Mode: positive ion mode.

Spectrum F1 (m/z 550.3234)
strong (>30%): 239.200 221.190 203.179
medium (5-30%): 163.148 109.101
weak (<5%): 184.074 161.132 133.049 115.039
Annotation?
C26H48NO11+; most likely C26H44O11 as [M+NH4]+. No structure assigned. Retention time: 338 s.
Peak assignments: m/z 239.200 C15H27O2+; m/z 221.190 C15H25O+; m/z 203.179 C15H23+; m/z 163.148 C12H19+; m/z 161.132 C12H17+; m/z 133.049 C5H9O4+; m/z 115.039 C5H7O3+; m/z 109.101 C8H13+

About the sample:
Source: Viburnum dentatum
Acquired on: Orbitrap Fusion
Setting: botanical garden, adult live plants
Material: stem
Project: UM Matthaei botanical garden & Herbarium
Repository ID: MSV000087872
